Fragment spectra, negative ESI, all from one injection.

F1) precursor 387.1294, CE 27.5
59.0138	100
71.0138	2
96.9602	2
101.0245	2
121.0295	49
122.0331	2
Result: Composition C17H23O10-; not identified further.
Assigned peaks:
- 59.0138: C2H3O2-
- 121.0295: C7H5O2-

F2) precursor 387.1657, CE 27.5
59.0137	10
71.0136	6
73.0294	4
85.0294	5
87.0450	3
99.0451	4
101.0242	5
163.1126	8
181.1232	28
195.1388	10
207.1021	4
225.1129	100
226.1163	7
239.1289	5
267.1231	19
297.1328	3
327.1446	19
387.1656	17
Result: Composition C18H27O9-; not identified further.
Assigned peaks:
- 59.0137: C2H3O2-
- 71.0136: C3H3O2-
- 73.0294: C3H5O2-
- 85.0294: C4H5O2-
- 99.0451: C5H7O2-
- 101.0242: C4H5O3-
- 163.1126: C11H15O-
- 181.1232: C11H17O2-
- 195.1388: C12H19O2- loss of C6H8O7
- 225.1129: C12H17O4- loss of C6H10O5
- 239.1289: C13H19O4- loss of C5H8O5
- 267.1231: C14H19O5- loss of C4H8O4
- 327.1446: C16H23O7- loss of C2H4O2
- 387.1656: precursor

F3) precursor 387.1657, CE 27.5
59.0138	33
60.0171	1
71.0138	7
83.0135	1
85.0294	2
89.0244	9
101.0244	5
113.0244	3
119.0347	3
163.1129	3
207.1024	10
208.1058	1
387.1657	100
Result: C18H27O9-; most likely C18H28O9 as [M-H]-. No structure assigned. Class: Fatty Acyls.
Structure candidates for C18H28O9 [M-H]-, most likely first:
- 12:4+3O fatty acyl hexoside, O=C(O)CC1CCC(=O)C1CC=CCCOC1OC(CO)C(O)C(O)C1O (0.30)
- CC=CC(CC1C(=O)CCC1CC(=O)O)OC1OC(CO)C(O)C(O)C1O (0.07)
- beta-Glucopyranosyl-11-hydroxyjasmonic acid, CC(C=CCC1C(=O)CCC1CC(=O)O)OC1OC(CO)C(O)C(O)C1O (0.05)
- O=C(O)CC1CCC(=O)C1CC=CCCOC1C(CO)OC(O)C(O)C1O (0.04)
- CCC=CCC1C(=O)CC(OC2OC(CO)C(O)C(O)C2O)C1CC(=O)O (0.04)
- other (0.50)
Assigned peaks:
- 59.0138: C2H3O2-
- 71.0138: C3H3O2-
- 85.0294: C4H5O2-
- 89.0244: C3H5O3-
- 101.0244: C4H5O3-
- 113.0244: C5H5O3-
- 119.0347: C4H7O4-
- 163.1129: C11H15O-
- 207.1024: C12H15O3- loss of C6H12O6
- 387.1657: precursor

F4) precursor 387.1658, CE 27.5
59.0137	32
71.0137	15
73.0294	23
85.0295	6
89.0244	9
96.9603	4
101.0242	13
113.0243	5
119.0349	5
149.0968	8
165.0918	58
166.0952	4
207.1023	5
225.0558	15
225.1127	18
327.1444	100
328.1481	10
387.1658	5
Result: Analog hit: 2-[4-(3-hydroxybutyl)phenoxy]-6-(hydroxymethyl)oxane-3,4,5-triol | CC(O)CCc1ccc(OC2OC(CO)C(O)C(O)C2O)cc1 | [M+HCOO]- | delta +14.0157 | +CH2. (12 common, 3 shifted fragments) Formula C17H26O7, [M+HCOO]-. The link is tentative.
Assigned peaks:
- 59.0137: C2H3O2-
- 71.0137: C3H3O2-
- 73.0294: C3H5O2-
- 85.0295: C4H5O2-
- 89.0244: C3H5O3-
- 101.0242: C4H5O3-
- 113.0243: C5H5O3-
- 119.0349: C4H7O4-
- 165.0918: C10H13O2-
- 327.1444: C16H23O7- loss of C2H4O2
- 387.1658: precursor

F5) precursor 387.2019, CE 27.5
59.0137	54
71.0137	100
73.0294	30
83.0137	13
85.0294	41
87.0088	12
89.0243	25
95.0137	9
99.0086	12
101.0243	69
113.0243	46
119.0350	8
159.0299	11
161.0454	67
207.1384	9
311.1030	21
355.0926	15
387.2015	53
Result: C19H31O8-; most likely C19H32O8 as [M-H]-. No structure assigned.
Assigned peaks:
- 59.0137: C2H3O2-
- 71.0137: C3H3O2-
- 73.0294: C3H5O2-
- 83.0137: C4H3O2-
- 85.0294: C4H5O2-
- 87.0088: C3H3O3-
- 89.0243: C3H5O3-
- 95.0137: C5H3O2-
- 99.0086: C4H3O3-
- 101.0243: C4H5O3-
- 113.0243: C5H5O3-
- 119.0350: C4H7O4-
- 159.0299: C6H7O5-
- 161.0454: C6H9O5-
- 387.2015: precursor

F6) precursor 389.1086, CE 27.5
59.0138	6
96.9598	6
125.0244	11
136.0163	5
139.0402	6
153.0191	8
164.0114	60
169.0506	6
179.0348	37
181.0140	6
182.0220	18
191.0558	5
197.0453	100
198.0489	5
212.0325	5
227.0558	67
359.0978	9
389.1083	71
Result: C16H21O11-; most likely C16H22O11 as [M-H]-. No structure assigned.
Assigned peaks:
- 59.0138: C2H3O2-
- 125.0244: C6H5O3-
- 139.0402: C7H7O3-
- 153.0191: C7H5O4-
- 169.0506: C8H9O4-
- 179.0348: C9H7O4-
- 181.0140: C8H5O5-
- 182.0220: C8H6O5-•
- 191.0558: C7H11O6- loss of C9H10O5
- 197.0453: C9H9O5- loss of C7H12O6
- 227.0558: C10H11O6- loss of C6H10O5
- 359.0978: C15H19O10- loss of CH2O
- 389.1083: precursor

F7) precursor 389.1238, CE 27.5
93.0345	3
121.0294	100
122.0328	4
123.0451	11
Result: C20H21O8-; most likely C20H22O8 as [M-H]-. No structure assigned.
Structure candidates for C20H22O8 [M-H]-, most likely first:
- populin, O=C(OCC1OC(Oc2ccccc2CO)C(O)C(O)C1O)c1ccccc1 (0.11)
- other (0.89)
Assigned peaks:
- 121.0294: C7H5O2-
- 123.0451: C7H7O2-

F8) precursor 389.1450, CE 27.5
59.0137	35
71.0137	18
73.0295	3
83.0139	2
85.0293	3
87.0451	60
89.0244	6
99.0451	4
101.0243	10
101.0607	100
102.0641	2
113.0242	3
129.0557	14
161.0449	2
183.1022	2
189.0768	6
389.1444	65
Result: Composition C17H25O10-; not identified further.
Assigned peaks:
- 59.0137: C2H3O2-
- 71.0137: C3H3O2-
- 87.0451: C4H7O2-
- 89.0244: C3H5O3-
- 101.0243: C4H5O3-
- 101.0607: C5H9O2-
- 129.0557: C6H9O3-
- 189.0768: C8H13O5-
- 389.1444: precursor

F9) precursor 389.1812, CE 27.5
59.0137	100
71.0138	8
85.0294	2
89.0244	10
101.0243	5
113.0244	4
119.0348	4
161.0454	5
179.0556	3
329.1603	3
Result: C18H29O9-; most likely C18H30O9 as [M-H]-. No structure assigned.
Assigned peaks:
- 59.0137: C2H3O2-
- 71.0138: C3H3O2-
- 89.0244: C3H5O3-
- 101.0243: C4H5O3-
- 113.0244: C5H5O3-
- 119.0348: C4H7O4-
- 161.0454: C6H9O5-

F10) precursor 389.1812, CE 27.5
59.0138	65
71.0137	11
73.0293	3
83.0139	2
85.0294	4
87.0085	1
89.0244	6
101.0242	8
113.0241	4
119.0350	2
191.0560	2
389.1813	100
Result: C18H29O9-; most likely C18H30O9 as [M-H]-. No structure assigned. Class: Prenol lipids.
Assigned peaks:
- 59.0138: C2H3O2-
- 71.0137: C3H3O2-
- 73.0293: C3H5O2-
- 85.0294: C4H5O2-
- 89.0244: C3H5O3-
- 101.0242: C4H5O3-
- 113.0241: C5H5O3-
- 389.1813: precursor

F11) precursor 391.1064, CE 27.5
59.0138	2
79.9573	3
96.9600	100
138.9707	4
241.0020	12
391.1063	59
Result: C16H23O9S-; most likely C16H24O9S as [M-H]-. No structure assigned.
Assigned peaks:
- 96.9600: HO4S-
- 138.9707: C2H3O5S-
- 241.0020: C6H9O8S- loss of C10H14O
- 391.1063: precursor

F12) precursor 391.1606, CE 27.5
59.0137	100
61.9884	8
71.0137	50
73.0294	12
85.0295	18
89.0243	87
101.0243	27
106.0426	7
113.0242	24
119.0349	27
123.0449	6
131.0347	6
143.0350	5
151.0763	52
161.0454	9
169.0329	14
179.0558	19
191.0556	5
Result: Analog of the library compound (CC1=C(COC2OC(CO)C(O)C(O)C2O)C(C(CO)C(=O)O)CC1); mass difference +30.0106, +CH2O. 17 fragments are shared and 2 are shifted. Ion C17H27O10-, neutral C17H28O10. The link is tentative.
Assigned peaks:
- 59.0137: C2H3O2-
- 71.0137: C3H3O2-
- 73.0294: C3H5O2-
- 85.0295: C4H5O2-
- 89.0243: C3H5O3-
- 101.0243: C4H5O3-
- 113.0242: C5H5O3-
- 119.0349: C4H7O4-
- 131.0347: C5H7O4-
- 143.0350: C6H7O4-
- 161.0454: C6H9O5-
- 179.0558: C6H11O6-
- 191.0556: C7H11O6-

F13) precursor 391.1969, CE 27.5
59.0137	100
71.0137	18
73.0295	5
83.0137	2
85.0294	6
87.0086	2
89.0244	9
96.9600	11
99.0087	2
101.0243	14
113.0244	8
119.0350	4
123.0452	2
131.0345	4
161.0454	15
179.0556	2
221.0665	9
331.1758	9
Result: Composition C18H31O9-; not identified further. Class: Fatty Acyls.
Assigned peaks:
- 59.0137: C2H3O2-
- 71.0137: C3H3O2-
- 73.0295: C3H5O2-
- 85.0294: C4H5O2-
- 89.0244: C3H5O3-
- 101.0243: C4H5O3-
- 113.0244: C5H5O3-
- 119.0350: C4H7O4-
- 161.0454: C6H9O5-
- 221.0665: C8H13O7- loss of C10H18O2
- 331.1758: C16H27O7- loss of C2H4O2

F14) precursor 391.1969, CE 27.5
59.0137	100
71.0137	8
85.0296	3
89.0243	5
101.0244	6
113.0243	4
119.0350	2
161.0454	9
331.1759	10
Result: Composition C18H31O9-; not identified further. Class: Fatty Acyls.
Assigned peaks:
- 59.0137: C2H3O2-
- 71.0137: C3H3O2-
- 89.0243: C3H5O3-
- 101.0244: C4H5O3-
- 113.0243: C5H5O3-
- 161.0454: C6H9O5-
- 331.1759: C16H27O7- loss of C2H4O2

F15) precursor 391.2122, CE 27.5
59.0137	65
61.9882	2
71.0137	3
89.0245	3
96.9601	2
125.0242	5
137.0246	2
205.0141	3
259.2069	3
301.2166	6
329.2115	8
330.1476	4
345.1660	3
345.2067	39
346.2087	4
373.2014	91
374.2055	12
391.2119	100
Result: Composition C22H31O6-; not identified further.
Assigned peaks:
- 59.0137: C2H3O2-
- 125.0242: C6H5O3-
- 301.2166: C20H29O2- loss of C2H2O4
- 329.2115: C21H29O3- loss of CH2O3
- 345.2067: C21H29O4- loss of CH2O2
- 373.2014: C22H29O5- loss of H2O
- 391.2119: precursor

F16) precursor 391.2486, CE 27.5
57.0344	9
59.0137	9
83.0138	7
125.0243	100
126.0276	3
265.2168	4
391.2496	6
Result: Tentative composition C23H35O5-.
Assigned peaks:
- 57.0344: C3H5O-
- 59.0137: C2H3O2-
- 83.0138: C4H3O2-
- 125.0243: C6H5O3-
- 391.2496: precursor

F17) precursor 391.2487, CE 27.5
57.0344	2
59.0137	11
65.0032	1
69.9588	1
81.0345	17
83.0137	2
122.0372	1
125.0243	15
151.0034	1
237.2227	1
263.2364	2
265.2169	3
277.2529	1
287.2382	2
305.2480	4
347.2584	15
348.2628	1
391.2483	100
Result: C23H35O5-; most likely C23H36O5 as [M-H]-. No structure assigned.
Assigned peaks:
- 57.0344: C3H5O-
- 59.0137: C2H3O2-
- 65.0032: C4HO-
- 81.0345: C5H5O-
- 83.0137: C4H3O2-
- 125.0243: C6H5O3-
- 237.2227: C16H29O- loss of C7H6O4
- 265.2169: C17H29O2- loss of C6H6O3
- 287.2382: C20H31O- loss of C3H4O4
- 305.2480: C20H33O2- loss of C3H2O3
- 347.2584: C22H35O3- loss of CO2
- 391.2483: precursor

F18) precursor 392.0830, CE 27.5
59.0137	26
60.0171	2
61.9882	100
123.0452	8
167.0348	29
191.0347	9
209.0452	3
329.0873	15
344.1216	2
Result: The ion is best explained as C14H18NO12-.
Assigned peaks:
- 59.0137: C2H3O2-
- 123.0452: C7H7O2-
- 167.0348: C8H7O4-
- 191.0347: C10H7O4-

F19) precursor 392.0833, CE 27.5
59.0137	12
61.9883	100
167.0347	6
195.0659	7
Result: Precursor ion composition C14H18NO12-; no structure assigned.
Assigned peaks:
- 59.0137: C2H3O2-
- 167.0347: C8H7O4-
- 195.0659: C10H11O4- loss of C4H7NO8

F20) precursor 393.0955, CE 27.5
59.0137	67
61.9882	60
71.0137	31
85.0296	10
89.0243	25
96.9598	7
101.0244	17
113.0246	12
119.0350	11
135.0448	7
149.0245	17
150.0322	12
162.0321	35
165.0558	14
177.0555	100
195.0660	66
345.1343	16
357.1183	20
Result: Composition C16H22ClO9-; not identified further.
Assigned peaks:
- 59.0137: C2H3O2-
- 71.0137: C3H3O2-
- 85.0296: C4H5O2-
- 89.0243: C3H5O3-
- 101.0244: C4H5O3-
- 113.0246: C5H5O3-
- 119.0350: C4H7O4-
- 135.0448: C8H7O2-
- 149.0245: C8H5O3-
- 150.0322: C8H6O3-•
- 162.0321: C9H6O3-•
- 165.0558: C9H9O3-
- 177.0555: C10H9O3-
- 195.0660: C10H11O4- loss of C6H11ClO5
- 357.1183: C16H21O9- loss of HCl

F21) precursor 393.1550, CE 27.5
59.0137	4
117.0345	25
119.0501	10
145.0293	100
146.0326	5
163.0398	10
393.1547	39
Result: C20H25O8-; most likely C20H26O8 as [M-H]-. No structure assigned.
Assigned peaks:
- 117.0345: C8H5O-
- 119.0501: C8H7O-
- 145.0293: C9H5O2-
- 163.0398: C9H7O3-
- 393.1547: precursor

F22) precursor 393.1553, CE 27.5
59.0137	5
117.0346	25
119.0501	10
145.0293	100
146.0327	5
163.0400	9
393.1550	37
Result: C20H25O8-; most likely C20H26O8 as [M-H]-. No structure assigned.
Assigned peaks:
- 59.0137: C2H3O2-
- 117.0346: C8H5O-
- 119.0501: C8H7O-
- 145.0293: C9H5O2-
- 163.0400: C9H7O3-
- 393.1550: precursor

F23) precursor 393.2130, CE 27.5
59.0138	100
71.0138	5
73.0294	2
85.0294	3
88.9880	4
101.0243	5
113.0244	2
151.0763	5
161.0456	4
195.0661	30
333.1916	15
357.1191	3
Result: Composition C18H33O9-; not identified further. Class: Fatty Acyls.
Assigned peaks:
- 59.0138: C2H3O2-
- 71.0138: C3H3O2-
- 101.0243: C4H5O3-
- 151.0763: C9H11O2-
- 161.0456: C6H9O5-
- 195.0661: C10H11O4- loss of C8H22O5
- 333.1916: C16H29O7- loss of C2H4O2

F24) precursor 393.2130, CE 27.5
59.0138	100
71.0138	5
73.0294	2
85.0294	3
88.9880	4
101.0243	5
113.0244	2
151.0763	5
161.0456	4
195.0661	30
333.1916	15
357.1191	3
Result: Composition C18H33O9-; not identified further. Class: Fatty Acyls.
Assigned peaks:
- 59.0138: C2H3O2-
- 71.0138: C3H3O2-
- 101.0243: C4H5O3-
- 151.0763: C9H11O2-
- 161.0456: C6H9O5-
- 195.0661: C10H11O4- loss of C8H22O5
- 333.1916: C16H29O7- loss of C2H4O2

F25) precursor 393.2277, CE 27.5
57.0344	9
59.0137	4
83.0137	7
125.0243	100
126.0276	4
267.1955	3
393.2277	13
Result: Composition C22H33O6-; not identified further.
Assigned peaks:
- 57.0344: C3H5O-
- 59.0137: C2H3O2-
- 83.0137: C4H3O2-
- 125.0243: C6H5O3-
- 393.2277: precursor

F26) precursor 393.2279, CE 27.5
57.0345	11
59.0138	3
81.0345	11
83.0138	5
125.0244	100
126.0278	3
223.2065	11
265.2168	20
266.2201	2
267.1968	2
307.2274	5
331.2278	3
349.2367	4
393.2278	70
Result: Composition C22H33O6-; not identified further.
Assigned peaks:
- 57.0345: C3H5O-
- 81.0345: C5H5O-
- 83.0138: C4H3O2-
- 125.0244: C6H5O3-
- 223.2065: C15H27O- loss of C7H6O5
- 265.2168: C17H29O2- loss of C5H4O4
- 307.2274: C19H31O3- loss of C3H2O3
- 393.2278: precursor

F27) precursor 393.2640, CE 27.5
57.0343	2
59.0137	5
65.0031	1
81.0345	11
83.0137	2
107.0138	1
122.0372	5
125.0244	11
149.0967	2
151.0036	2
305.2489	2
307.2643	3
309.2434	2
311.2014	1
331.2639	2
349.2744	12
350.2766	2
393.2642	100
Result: C23H37O5-; most likely C23H38O5 as [M-H]-. No structure assigned.
Assigned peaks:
- 57.0343: C3H5O-
- 59.0137: C2H3O2-
- 65.0031: C4HO-
- 81.0345: C5H5O-
- 83.0137: C4H3O2-
- 122.0372: C7H6O2-•
- 125.0244: C6H5O3-
- 149.0967: C10H13O-
- 305.2489: C20H33O2- loss of C3H4O3
- 307.2643: C20H35O2- loss of C3H2O3
- 309.2434: C19H33O3- loss of C4H4O2
- 311.2014: C21H27O2- loss of C2H10O3
- 331.2639: C22H35O2- loss of CH2O3
- 349.2744: C22H37O3- loss of CO2
- 393.2642: precursor

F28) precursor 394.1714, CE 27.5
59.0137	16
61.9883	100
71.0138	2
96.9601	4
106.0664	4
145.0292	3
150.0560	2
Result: Level 4: C16H28NO10-.
Assigned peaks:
- 59.0137: C2H3O2-

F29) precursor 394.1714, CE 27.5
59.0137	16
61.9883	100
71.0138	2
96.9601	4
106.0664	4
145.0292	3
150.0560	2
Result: Level 4: C16H28NO10-.
Assigned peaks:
- 59.0137: C2H3O2-

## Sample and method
Study organism: Salix chienii
MS platform: Q Exactive
Project: Reference metabolome of Salix chienii, several tissues, redundant spectra removed
